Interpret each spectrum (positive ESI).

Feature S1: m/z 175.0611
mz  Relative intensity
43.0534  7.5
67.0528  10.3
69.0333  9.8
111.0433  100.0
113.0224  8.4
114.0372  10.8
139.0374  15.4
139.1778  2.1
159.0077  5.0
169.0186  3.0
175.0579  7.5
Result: Composition C7H11O5+; not identified further. Eluted at 2.3 min.
Peak formulas, by exact mass: 175.0579 precursor; 139.0374 C7H7O3+ (2 H2O lost); 113.0224 C5H5O3+ (C2H6O2 lost); 111.0433 C6H7O2+ (CH2O2 + H2O lost); 69.0333 C4H5O+ (C3H6O4 lost); 67.0528 C5H7+ (C2H4O5 lost); 43.0534 C3H7+ (C4H4O5 lost)
Ranked candidates for C7H10O5 [M+H]+: CC1OC(C(=O)O)=CC(O)C1O 0.08; shikimic acid, O=C(O)C1=CC(O)C(O)C(O)C1 0.07; not listed 0.85

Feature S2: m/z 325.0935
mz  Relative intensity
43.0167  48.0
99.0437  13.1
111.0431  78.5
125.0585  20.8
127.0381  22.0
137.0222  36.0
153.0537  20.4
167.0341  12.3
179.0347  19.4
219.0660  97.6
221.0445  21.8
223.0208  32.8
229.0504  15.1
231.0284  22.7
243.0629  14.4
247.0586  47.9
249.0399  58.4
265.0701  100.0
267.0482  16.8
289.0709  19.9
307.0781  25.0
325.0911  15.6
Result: Composition C15H17O8+; not identified further. Eluted at 2.3 min.
Peak formulas, by exact mass: 325.0911 precursor; 307.0781 C15H15O7+ (H2O lost); 267.0482 C12H11O7+ (C3H6O lost); 265.0701 C13H13O6+ (C2H4O2 lost); 247.0586 C13H11O5+ (C2H6O3 lost); 243.0629 C14H11O4+ (CH6O4 lost); 231.0284 C12H7O5+ (C3H10O3 lost); 153.0537 C8H9O3+ (C7H8O5 lost); 137.0222 C7H5O3+ (C8H12O5 lost); 127.0381 C6H7O3+ (C9H10O5 lost); 125.0585 C7H9O2+; 111.0431 C6H7O2+; 99.0437 C5H7O2+; 43.0167 C2H3O+

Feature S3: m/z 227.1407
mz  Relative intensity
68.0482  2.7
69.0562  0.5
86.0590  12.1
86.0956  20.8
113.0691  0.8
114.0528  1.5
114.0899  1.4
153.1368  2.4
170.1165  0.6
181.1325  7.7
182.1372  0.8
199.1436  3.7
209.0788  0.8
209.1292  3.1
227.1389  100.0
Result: C11H19N2O3+; most likely C11H18N2O3 as [M+H]+. No structure assigned. Eluted at 2.4 min.
Peak formulas, by exact mass: 227.1389 precursor; 199.1436 C10H19N2O2+ (CO lost); 181.1325 C10H17N2O+ (CH2O2 lost); 153.1368 C9H17N2+ (C2H2O3 lost); 114.0899 C6H12NO+ (C5H7NO2 lost); 86.0956 C5H12N+ (C6H7NO3 lost); 86.0590 C4H8NO+ (C7H11NO2 lost); 68.0482 C4H6N+ (C7H13NO3 lost)
Ranked candidates for C11H18N2O3 [M+H]+: CC(C)CC1NC(=O)C2C(O)CCN2C1=O 0.27; cyclo(L-Leu-L-4-Hyp), CC(C)CC1NC(=O)C2CC(O)CN2C1=O 0.12; cyclo(2-Hydroxy-Pro-Leu), CC(C)CC1NC(=O)C2(O)CCCN2C1=O 0.09; CCC(C)C1NC(=O)C2C(O)CCN2C1=O 0.06; CC(C)CC1N=C(O)C2CCC(O)N2C1=O 0.06; not listed 0.40

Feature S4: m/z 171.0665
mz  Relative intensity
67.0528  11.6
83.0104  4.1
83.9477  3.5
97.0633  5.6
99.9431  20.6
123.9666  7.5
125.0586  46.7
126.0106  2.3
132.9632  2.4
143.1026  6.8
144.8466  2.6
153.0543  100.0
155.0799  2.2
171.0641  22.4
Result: C8H11O4+; most likely C8H10O4 as [M+H]+. No structure assigned. Eluted at 2.5 min.
Peak formulas, by exact mass: 171.0641 precursor; 153.0543 C8H9O3+ (H2O lost); 125.0586 C7H9O2+ (CH2O2 lost); 97.0633 C6H9O+ (C2H2O3 lost); 67.0528 C5H7+ (C3H4O4 lost)

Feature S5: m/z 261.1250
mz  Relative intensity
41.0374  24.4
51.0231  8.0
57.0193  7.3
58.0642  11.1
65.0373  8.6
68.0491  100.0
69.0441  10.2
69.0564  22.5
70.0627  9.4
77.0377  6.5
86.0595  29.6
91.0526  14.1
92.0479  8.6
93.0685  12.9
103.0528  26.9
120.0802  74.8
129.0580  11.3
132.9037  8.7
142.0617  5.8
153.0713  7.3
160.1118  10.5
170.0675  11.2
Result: C14H17N2O3+; most likely C14H16N2O3 as [M+H]+. No structure assigned. Class: Carboxylic acids and derivatives. Eluted at 2.6 min.
Peak formulas, by exact mass: 170.0675 C7H10N2O3+•; 160.1118 C11H14N+ (C3H3NO3 lost); 120.0802 C8H10N+ (C6H7NO3 lost); 103.0528 C8H7+ (C6H10N2O3 lost); 93.0685 C7H9+ (C7H8N2O3 lost); 92.0479 C6H6N+ (C8H11NO3 lost); 91.0526 C7H7+ (C7H10N2O3 lost); 86.0595 C4H8NO+ (C10H9NO2 lost); 77.0377 C6H5+ (C8H12N2O3 lost); 69.0441 C3H5N2+ (C11H12O3 lost); 68.0491 C4H6N+ (C10H11NO3 lost); 65.0373 C5H5+ (C9H12N2O3 lost); 58.0642 C3H8N+; 51.0231 C4H3+; 41.0374 C3H5+
Ranked candidates for C14H16N2O3 [M+H]+: cyclo(Phe-4-Hyp), O=C1C(Cc2ccccc2)N=C(O)C2CC(O)CN12 0.43; cyclo(-L-Phe-D-6-Hyp), O=C1C(Cc2ccccc2)N=C(O)C2(O)CCCN12 0.21; O=C1NC(Cc2ccccc2)C(=O)N2CCC(O)C12 0.07; 3S-hydroxylcyclo(S-Pro-S-Phe), O=C1NC(Cc2ccccc2)C(=O)N2C(O)CCC12 0.06; not listed 0.23

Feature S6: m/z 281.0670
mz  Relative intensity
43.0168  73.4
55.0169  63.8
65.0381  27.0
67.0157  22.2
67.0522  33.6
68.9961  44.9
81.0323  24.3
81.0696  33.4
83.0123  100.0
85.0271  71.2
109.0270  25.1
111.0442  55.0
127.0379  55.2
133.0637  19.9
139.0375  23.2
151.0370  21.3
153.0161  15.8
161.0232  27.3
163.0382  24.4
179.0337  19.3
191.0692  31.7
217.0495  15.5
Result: C13H13O7+; most likely C13H12O7 as [M+H]+. No structure assigned. Eluted at 2.6 min.
Peak formulas, by exact mass: 191.0692 C11H11O3+ (C2H2O4 lost); 179.0337 C9H7O4+ (C4H6O3 lost); 163.0382 C9H7O3+ (C4H6O4 lost); 161.0232 C9H5O3+ (C4H8O4 lost); 151.0370 C8H7O3+ (C5H6O4 lost); 139.0375 C7H7O3+ (C6H6O4 lost); 133.0637 C9H9O+ (C4H4O6 lost); 127.0379 C6H7O3+ (C7H6O4 lost); 111.0442 C6H7O2+ (C7H6O5 lost); 109.0270 C6H5O2+ (C7H8O5 lost); 85.0271 C4H5O2+ (C9H8O5 lost); 83.0123 C4H3O2+ (C9H10O5 lost); 81.0696 C6H9+ (C7H4O7 lost); 81.0323 C5H5O+; 68.9961 C3HO2+; 65.0381 C5H5+; 55.0169 C3H3O+; 43.0168 C2H3O+

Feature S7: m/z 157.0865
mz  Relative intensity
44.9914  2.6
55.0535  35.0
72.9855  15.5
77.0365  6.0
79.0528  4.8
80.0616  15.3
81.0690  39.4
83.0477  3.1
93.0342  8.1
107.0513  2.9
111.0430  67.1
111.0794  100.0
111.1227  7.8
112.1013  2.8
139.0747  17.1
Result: C8H13O3+; most likely C8H12O3 as [M+H]+. No structure assigned. Eluted at 2.6 min.
Peak formulas, by exact mass: 139.0747 C8H11O2+ (H2O lost); 111.0794 C7H11O+ (CH2O2 lost); 111.0430 C6H7O2+ (C2H6O lost); 81.0690 C6H9+ (C2H4O3 lost); 79.0528 C6H7+ (C2H6O3 lost); 55.0535 C4H7+ (C4H6O3 lost)

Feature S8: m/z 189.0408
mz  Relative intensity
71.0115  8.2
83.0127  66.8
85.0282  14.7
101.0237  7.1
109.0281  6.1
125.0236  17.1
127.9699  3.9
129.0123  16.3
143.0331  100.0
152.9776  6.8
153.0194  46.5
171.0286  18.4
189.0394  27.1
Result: Composition C7H9O6+; not identified further. Eluted at 2.7 min.
Peak formulas, by exact mass: 189.0394 precursor; 171.0286 C7H7O5+ (H2O lost); 143.0331 C6H7O4+ (CH2O2 lost); 109.0281 C6H5O2+ (CH4O4 lost); 101.0237 C4H5O3+ (C3H4O3 lost); 85.0282 C4H5O2+ (C3H4O4 lost); 83.0127 C4H3O2+ (C3H6O4 lost); 71.0115 C3H3O2+ (C4H6O4 lost)

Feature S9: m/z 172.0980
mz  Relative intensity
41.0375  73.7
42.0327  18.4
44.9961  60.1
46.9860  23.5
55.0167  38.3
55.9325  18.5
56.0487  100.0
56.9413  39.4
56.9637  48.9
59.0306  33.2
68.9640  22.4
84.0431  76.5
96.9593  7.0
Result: C8H14NO3+; most likely C8H13NO3 as [M+H]+. No structure assigned. Eluted at 2.8 min.
Peak formulas, by exact mass: 84.0431 C4H6NO+ (C4H8O2 lost); 56.0487 C3H6N+ (C5H8O3 lost); 55.0167 C3H3O+ (C5H11NO2 lost); 44.9961 CHO2+ (C7H13NO lost); 42.0327 C2H4N+ (C6H10O3 lost); 41.0375 C3H5+ (C5H9NO3 lost)

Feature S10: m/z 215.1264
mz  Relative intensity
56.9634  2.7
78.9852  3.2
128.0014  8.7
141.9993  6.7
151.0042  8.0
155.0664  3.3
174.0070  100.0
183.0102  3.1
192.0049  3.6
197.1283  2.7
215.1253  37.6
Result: Unknown. Eluted at 2.9 min.

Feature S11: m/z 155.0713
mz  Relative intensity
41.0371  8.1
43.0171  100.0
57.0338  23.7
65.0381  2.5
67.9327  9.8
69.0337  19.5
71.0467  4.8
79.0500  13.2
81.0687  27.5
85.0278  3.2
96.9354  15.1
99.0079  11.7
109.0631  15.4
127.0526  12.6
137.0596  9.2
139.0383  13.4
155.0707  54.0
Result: C8H11O3+; most likely C8H10O3 as [M+H]+. No structure assigned. Eluted at 2.9 min.
Peak formulas, by exact mass: 155.0707 precursor; 139.0383 C7H7O3+ (CH4 lost); 137.0596 C8H9O2+ (H2O lost); 99.0079 C4H3O3+ (C4H8 lost); 81.0687 C6H9+ (C2H2O3 lost); 69.0337 C4H5O+ (C4H6O2 lost); 57.0338 C3H5O+ (C5H6O2 lost); 43.0171 C2H3O+ (C6H8O2 lost)

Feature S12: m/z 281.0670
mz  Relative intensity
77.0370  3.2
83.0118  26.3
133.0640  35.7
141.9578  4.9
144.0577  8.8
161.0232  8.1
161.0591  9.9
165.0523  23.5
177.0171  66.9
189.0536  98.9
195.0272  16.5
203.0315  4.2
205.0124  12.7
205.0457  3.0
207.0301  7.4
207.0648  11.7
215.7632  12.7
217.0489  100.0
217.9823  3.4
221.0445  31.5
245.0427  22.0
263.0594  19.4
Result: C13H13O7+; most likely C13H12O7 as [M+H]+. No structure assigned. Eluted at 3.0 min.
Peak formulas, by exact mass: 245.0427 C13H9O5+ (2 H2O lost); 217.0489 C12H9O4+ (CH2O2 + H2O lost); 207.0648 C11H11O4+ (C2H2O3 lost); 203.0315 C11H7O4+ (C2H6O3 lost); 195.0272 C9H7O5+ (C4H6O2 lost); 189.0536 C11H9O3+ (C2H4O4 lost); 177.0171 C9H5O4+ (C4H8O3 lost); 161.0591 C10H9O2+ (C3H4O5 lost); 161.0232 C9H5O3+ (C4H8O4 lost); 133.0640 C9H9O+ (C4H4O6 lost); 83.0118 C4H3O2+ (C9H10O5 lost)

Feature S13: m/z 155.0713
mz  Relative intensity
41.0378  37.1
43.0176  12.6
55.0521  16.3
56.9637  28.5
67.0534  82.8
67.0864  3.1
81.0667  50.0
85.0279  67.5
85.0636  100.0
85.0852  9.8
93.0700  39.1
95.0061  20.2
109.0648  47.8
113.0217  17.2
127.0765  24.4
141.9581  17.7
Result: Composition C8H11O3+; not identified further. Eluted at 3.3 min.
Peak formulas, by exact mass: 113.0217 C5H5O3+ (C3H6 lost); 109.0648 C7H9O+ (CH2O2 lost); 93.0700 C7H9+ (CH2O3 lost); 85.0636 C5H9O+ (C3H2O2 lost); 85.0279 C4H5O2+ (C4H6O lost); 67.0534 C5H7+ (C3H4O3 lost); 43.0176 C2H3O+ (C6H8O2 lost); 41.0378 C3H5+ (C5H6O3 lost)

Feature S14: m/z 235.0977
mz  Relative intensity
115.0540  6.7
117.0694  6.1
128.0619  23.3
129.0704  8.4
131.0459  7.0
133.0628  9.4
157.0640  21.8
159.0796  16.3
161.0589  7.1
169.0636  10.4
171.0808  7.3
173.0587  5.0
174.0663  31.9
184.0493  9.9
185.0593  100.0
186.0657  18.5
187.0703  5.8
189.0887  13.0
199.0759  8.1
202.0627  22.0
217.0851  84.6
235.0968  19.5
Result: C13H15O4+; most likely C13H14O4 as [M+H]+. No structure assigned. Eluted at 3.5 min.
Peak formulas, by exact mass: 235.0968 precursor; 217.0851 C13H13O3+ (H2O lost); 186.0657 C12H10O2+•; 185.0593 C12H9O2+ (CH6O2 lost); 174.0663 C11H10O2+•; 173.0587 C11H9O2+ (C2H6O2 lost); 169.0636 C12H9O+ (CH6O3 lost); 161.0589 C10H9O2+ (C3H6O2 lost); 159.0796 C11H11O+ (C2H4O3 lost); 157.0640 C11H9O+ (C2H6O3 lost); 128.0619 C10H8+•; 117.0694 C9H9+ (C4H6O4 lost); 115.0540 C9H7+ (C4H8O4 lost)

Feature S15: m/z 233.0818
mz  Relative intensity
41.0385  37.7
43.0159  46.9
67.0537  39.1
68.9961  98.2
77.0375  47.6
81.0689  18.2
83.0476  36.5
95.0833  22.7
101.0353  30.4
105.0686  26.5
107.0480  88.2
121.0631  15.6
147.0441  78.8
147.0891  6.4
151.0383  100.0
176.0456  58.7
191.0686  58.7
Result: Composition C13H13O4+; not identified further. Eluted at 3.6 min.
Peak formulas, by exact mass: 191.0686 C11H11O3+ (C2H2O lost); 176.0456 C10H8O3+•; 151.0383 C8H7O3+ (C5H6O lost); 121.0631 C8H9O+ (C5H4O3 lost); 107.0480 C7H7O+ (C6H6O3 lost); 105.0686 C8H9+ (C5H4O4 lost); 83.0476 C5H7O+ (C8H6O3 lost); 81.0689 C6H9+ (C7H4O4 lost); 77.0375 C6H5+ (C7H8O4 lost); 68.9961 C3HO2+ (C10H12O2 lost); 67.0537 C5H7+ (C8H6O4 lost); 41.0385 C3H5+ (C10H8O4 lost)
Ranked candidates for C13H12O4 [M+H]+: Aloesone, CC(=O)Cc1cc(=O)c2c(C)cc(O)cc2o1 0.16; Cassiachromone, CC(=O)Cc1cc(O)cc2oc(C)cc(=O)c12 0.09; not listed 0.75

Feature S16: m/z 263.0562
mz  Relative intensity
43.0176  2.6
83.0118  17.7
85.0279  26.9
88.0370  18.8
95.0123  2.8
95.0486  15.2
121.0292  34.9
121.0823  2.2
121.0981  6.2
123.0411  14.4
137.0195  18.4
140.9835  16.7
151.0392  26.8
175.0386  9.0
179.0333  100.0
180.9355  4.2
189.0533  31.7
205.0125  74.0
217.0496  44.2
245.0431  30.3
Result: Composition C13H11O6+; not identified further. Eluted at 3.7 min.
Peak formulas, by exact mass: 245.0431 C13H9O5+ (H2O lost); 189.0533 C11H9O3+ (C2H2O3 lost); 179.0333 C9H7O4+ (C4H4O2 lost); 175.0386 C10H7O3+ (C3H4O3 lost); 95.0486 C6H7O+ (C7H4O5 lost); 85.0279 C4H5O2+ (C9H6O4 lost); 83.0118 C4H3O2+ (C9H8O4 lost)
Ranked candidates for C13H10O6 [M+H]+: CC1=CC(=O)C(=Cc2c(O)cc(C)oc2=O)C(=O)O1 0.13; 7-methyl-3-(3-oxobutanoyl)pyrano[3,2-c]pyran-2,5-dione, CC(=O)CC(=O)c1cc2c(=O)oc(C)cc2oc1=O 0.13; 2-acetyl-5,8-dihydroxy-3-methoxynaphthalene-1,4-dione, COC1=C(C(C)=O)C(=O)c2c(O)ccc(O)c2C1=O 0.13; not listed 0.61

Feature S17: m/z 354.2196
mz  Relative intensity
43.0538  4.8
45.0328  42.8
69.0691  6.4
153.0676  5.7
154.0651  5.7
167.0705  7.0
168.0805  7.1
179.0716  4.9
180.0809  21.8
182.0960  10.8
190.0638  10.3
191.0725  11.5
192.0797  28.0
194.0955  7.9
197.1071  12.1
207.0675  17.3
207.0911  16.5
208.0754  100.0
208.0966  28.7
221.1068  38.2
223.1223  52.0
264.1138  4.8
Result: C21H28N3O2+; most likely C21H27N3O2 as [M+H]+. No structure assigned. Eluted at 3.8 min.
Peak formulas, by exact mass: 223.1223 C15H15N2+ (C6H13NO2 lost); 221.1068 C15H13N2+ (C6H15NO2 lost); 208.0754 C14H10NO+ (C7H18N2O lost); 207.0911 C14H11N2+ (C7H17NO2 lost); 207.0675 C14H9NO+•; 197.1071 C13H13N2+ (C8H15NO2 lost); 194.0955 C14H12N+ (C7H16N2O2 lost); 192.0797 C14H10N+ (C7H18N2O2 lost); 191.0725 C14H9N+•; 190.0638 C14H8N+ (C7H20N2O2 lost); 182.0960 C13H12N+ (C8H16N2O2 lost); 168.0805 C12H10N+ (C9H18N2O2 lost); 154.0651 C11H8N+; 69.0691 C5H9+; 45.0328 C2H5O+; 43.0538 C3H7+
Ranked candidates for C21H27N3O2 [M+H]+: CC(C)C(CO)NC(=O)C1C=C2c3cccc4[nH]cc(c34)CC2N(C)C1 (in silico) 0.14; CC(O)CC(C)NC(=O)C1C=C2c3cccc4[nH]cc(c34)CC2N(C)C1 (in silico) 0.03; not listed 0.83

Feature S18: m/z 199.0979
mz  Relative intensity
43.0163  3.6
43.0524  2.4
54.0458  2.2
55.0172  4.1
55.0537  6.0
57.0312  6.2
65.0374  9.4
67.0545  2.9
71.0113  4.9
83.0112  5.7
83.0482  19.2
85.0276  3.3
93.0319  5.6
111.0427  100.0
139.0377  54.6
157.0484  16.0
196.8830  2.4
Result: Composition C10H15O4+; not identified further. Eluted at 3.9 min.
Peak formulas, by exact mass: 157.0484 C7H9O4+ (C3H6 lost); 139.0377 C7H7O3+ (C3H8O lost); 111.0427 C6H7O2+ (C4H8O2 lost); 93.0319 C6H5O+ (C4H10O3 lost); 83.0482 C5H7O+ (C5H8O3 lost); 83.0112 C4H3O2+ (C6H12O2 lost); 71.0113 C3H3O2+ (C7H12O2 lost); 65.0374 C5H5+ (C5H10O4 lost); 55.0537 C4H7+ (C6H8O4 lost); 55.0172 C3H3O+ (C7H12O3 lost)

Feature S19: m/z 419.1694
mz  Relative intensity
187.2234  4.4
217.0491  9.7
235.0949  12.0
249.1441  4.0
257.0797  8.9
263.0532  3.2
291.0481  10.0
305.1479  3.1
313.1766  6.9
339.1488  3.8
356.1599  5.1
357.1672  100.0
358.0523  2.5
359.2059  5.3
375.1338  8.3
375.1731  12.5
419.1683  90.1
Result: Unassigned. Eluted at 4.1 min.

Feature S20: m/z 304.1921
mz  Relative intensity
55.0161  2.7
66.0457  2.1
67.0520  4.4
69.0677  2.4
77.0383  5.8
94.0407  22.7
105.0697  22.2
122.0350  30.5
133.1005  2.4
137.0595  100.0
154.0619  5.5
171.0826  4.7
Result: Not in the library, but it fragments like n-vanillyldecanamide (CCCCCCCCCC(=O)NCc1ccc(O)c(OC)c1) offset by -4.0313 = -H4. Ion C18H26NO3+, neutral C18H25NO3. Probably four fewer hydrogens (two more double bonds or rings); the site is not known. The formula is firmer than the structure. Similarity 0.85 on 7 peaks. Eluted at 4.1 min.
Peak formulas, by exact mass: 137.0595 C8H9O2+ (C10H17NO lost); 122.0350 C7H6O2+•; 94.0407 C6H6O+•; 77.0383 C6H5+

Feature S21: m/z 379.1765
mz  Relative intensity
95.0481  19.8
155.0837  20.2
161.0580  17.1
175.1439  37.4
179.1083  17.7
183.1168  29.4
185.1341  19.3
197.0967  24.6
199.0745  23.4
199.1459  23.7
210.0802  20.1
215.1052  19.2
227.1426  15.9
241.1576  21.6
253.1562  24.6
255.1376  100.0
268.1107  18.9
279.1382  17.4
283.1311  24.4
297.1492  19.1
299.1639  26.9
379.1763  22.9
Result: Composition C20H27O7+; not identified further. Eluted at 4.1 min.
Peak formulas, by exact mass: 379.1763 precursor; 283.1311 C18H19O3+ (C2H8O4 lost); 255.1376 C17H19O2+ (C3H8O5 lost); 253.1562 C18H21O+ (C2H6O6 lost); 241.1576 C17H21O+ (C3H6O6 lost); 227.1426 C16H19O+ (C4H8O6 lost); 215.1052 C14H15O2+ (C6H12O5 lost); 199.1459 C15H19+ (C5H8O7 lost); 199.0745 C13H11O2+ (C7H16O5 lost); 161.0580 C10H9O2+; 155.0837 C12H11+; 95.0481 C6H7O+

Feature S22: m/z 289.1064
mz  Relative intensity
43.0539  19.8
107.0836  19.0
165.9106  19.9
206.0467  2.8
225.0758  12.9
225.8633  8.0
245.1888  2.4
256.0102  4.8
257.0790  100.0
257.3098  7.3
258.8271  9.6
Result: No confident match or formula. Eluted at 4.2 min.

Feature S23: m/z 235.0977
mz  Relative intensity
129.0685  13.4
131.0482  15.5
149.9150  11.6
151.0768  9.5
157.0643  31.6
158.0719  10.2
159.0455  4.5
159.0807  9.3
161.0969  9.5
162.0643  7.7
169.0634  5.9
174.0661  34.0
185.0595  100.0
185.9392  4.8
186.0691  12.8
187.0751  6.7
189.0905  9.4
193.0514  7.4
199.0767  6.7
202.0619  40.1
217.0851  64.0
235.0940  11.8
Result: C13H15O4+; most likely C13H14O4 as [M+H]+. No structure assigned. Eluted at 4.2 min.
Peak formulas, by exact mass: 235.0940 precursor; 217.0851 C13H13O3+ (H2O lost); 202.0619 C12H10O3+•; 189.0905 C12H13O2+ (CH2O2 lost); 187.0751 C12H11O2+ (CH4O2 lost); 185.0595 C12H9O2+ (CH6O2 lost); 174.0661 C11H10O2+•; 169.0634 C12H9O+ (CH6O3 lost); 158.0719 C11H10O+•; 157.0643 C11H9O+ (C2H6O3 lost); 131.0482 C9H7O+ (C4H8O3 lost); 129.0685 C10H9+ (C3H6O4 lost)

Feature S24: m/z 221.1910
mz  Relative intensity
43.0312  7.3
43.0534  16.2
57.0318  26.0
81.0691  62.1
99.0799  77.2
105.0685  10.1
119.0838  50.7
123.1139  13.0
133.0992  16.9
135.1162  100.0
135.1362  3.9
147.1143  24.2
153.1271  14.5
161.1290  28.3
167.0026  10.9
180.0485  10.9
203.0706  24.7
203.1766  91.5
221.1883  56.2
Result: Composition C15H25O+; not identified further. Eluted at 4.3 min.
Peak formulas, by exact mass: 221.1883 precursor; 153.1271 C10H17O+ (C5H8 lost); 135.1162 C10H15+ (C5H10O lost); 119.0838 C9H11+ (C6H14O lost); 105.0685 C8H9+ (C7H16O lost); 99.0799 C6H11O+ (C9H14 lost); 81.0691 C6H9+ (C9H16O lost); 43.0534 C3H7+ (C12H18O lost)
Ranked candidates for C15H24O [M+H]+: Cyperol, C=C(C)C1CCC2(C)CCC(O)C(C)=C2C1 0.09; Nootkatol, C=C(C)C1CCC2=CC(O)CC(C)C2(C)C1 0.05; C=C(C)C1CCC(C)=C2C(O)CC(C)C2C1 0.03; not listed 0.83

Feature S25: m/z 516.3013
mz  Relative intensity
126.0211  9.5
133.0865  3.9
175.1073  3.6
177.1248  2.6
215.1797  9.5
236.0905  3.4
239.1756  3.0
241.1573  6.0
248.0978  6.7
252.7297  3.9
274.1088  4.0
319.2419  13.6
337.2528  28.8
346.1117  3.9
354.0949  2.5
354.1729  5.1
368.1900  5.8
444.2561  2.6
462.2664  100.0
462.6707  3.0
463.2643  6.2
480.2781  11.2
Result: C26H46NO7S+; most likely C26H45NO7S as [M+H]+. No structure assigned. Eluted at 4.4 min.
Peak formulas, by exact mass: 462.2664 C26H40NO4S+ (3 H2O lost); 354.1729 C18H28NO4S+ (C8H18O3 lost); 337.2528 C21H37OS+ (C5H9NO6 lost); 319.2419 C21H35S+ (C5H11NO7 lost); 241.1573 C17H21O+; 126.0211 C2H8NO3S+
Ranked candidates for C26H45NO7S [M+H]+: taurohyocholic acid, CC(CCC(=O)NCCS(=O)(=O)O)C1CCC2C3C(O)C(O)C4CC(O)CCC4(C)C3CCC12C 0.30; not listed 0.70

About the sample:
Organism or sample type: Aspergillus parvulus
Acquired on: 6545 Q-TOF LC/MS
Study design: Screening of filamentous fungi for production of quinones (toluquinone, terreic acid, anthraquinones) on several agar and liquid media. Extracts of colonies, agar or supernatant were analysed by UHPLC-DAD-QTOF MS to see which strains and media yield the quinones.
Medium: malt extract autolysate agar
Strain: IBT 22039
Setting: agar plate screening
Study: Production of fungal quinones - problems and prospects MS data
Repository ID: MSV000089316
